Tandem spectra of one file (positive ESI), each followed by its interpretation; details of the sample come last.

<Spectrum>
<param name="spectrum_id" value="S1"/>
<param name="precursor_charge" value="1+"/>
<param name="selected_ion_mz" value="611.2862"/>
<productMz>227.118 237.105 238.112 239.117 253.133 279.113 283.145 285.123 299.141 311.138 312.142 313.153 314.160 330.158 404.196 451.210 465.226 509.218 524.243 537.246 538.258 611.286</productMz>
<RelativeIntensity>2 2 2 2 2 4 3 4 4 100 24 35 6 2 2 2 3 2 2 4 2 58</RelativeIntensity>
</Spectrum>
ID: Ion C35H39N4O6+, likely [M+H]+ of C35H38N4O6; structure open. Class: Tetrapyrroles and derivatives. Confidence 0.98. Observed at 6.5 min.
Assigned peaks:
279.113 = C17H15N2O2+
311.138 = C18H19N2O3+
313.153 = C18H21N2O3+
314.160 = C15H24NO6+
611.286 = C35H39N4O6+ precursor
Chance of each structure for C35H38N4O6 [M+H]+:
C=CC1=C(C)C(C=c2[nH]c(=Cc3[nH]c(C=C4NC(=O)C(C)=C4C=C)c(C)c3CCC(=O)OC)c(CCC(=O)OC)c2C)=NC1=O, p=30%
C=CC1=C(C)C(C=C2NC(=O)C(CCC(=O)OC)=C2C)=NC1=Cc1[nH]c(C=C2NC(=O)C(CCC(=O)OC)=C2C)c(C=C)c1C, p=4%
C=CC1=C(C)C(=O)NC1=Cc1[nH]c(C=c2[nH]c(=CC3=NC(=O)C(C)=C3C=C)c(C)c2CCC(=O)OC)c(CCC(=O)OC)c1C, p=3%
not listed, p=63%

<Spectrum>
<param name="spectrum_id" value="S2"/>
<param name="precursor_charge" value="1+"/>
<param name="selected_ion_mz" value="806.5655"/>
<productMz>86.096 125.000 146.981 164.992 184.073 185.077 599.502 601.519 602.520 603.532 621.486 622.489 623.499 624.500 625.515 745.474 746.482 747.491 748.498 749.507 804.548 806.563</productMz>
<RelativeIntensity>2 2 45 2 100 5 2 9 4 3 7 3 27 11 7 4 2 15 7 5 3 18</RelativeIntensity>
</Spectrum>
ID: Ion C46H81NO8P+, likely [M+H]+ of C46H80NO8P; structure open. Class: Glycerophospholipids. Confidence 0.90. Observed at 12.1 min.
Assigned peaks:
184.073 = C5H15NO4P+
747.491 = C43H72O8P+
749.507 = C43H74O8P+
806.563 = C46H81NO8P+ precursor

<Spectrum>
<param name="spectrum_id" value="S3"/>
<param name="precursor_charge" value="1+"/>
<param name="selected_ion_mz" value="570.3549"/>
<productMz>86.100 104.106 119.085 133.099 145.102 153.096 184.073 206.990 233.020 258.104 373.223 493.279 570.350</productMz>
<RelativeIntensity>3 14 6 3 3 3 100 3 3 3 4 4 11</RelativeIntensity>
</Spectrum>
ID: lysophosphatidylcholine; LPC 22:5; C30H52NO7P; [M+H]+. The chain is known only by its carbons and double bonds. Observed at 6.5 min.
Assigned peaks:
104.106 = C5H14NO+
119.085 = C9H11+
184.073 = C5H15NO4P+
570.350 = C30H53NO7P+ precursor

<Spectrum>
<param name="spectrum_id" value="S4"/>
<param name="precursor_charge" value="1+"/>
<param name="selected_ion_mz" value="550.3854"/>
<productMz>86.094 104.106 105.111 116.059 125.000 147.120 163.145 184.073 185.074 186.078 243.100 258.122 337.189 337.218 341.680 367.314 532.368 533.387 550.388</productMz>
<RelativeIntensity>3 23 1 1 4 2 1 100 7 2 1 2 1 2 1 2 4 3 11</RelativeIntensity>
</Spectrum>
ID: LPC 20:1, C28H56NO7P, [M+H]+; lysophosphatidylcholine by its class-specific fragments. The chain is known only by its carbons and double bonds. Observed at 7.4 min.
Assigned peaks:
104.106 = C5H14NO+
184.073 = C5H15NO4P+
550.388 = C28H57NO7P+ precursor

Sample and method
Sample origin: Homo sapiens
Mass spectrometer: maXis
Study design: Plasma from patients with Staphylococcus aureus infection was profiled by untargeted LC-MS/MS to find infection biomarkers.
Material: plasma
Data set: S aureus infection biomarkers
Tags: GNPS, Metabolomics, plasma, human
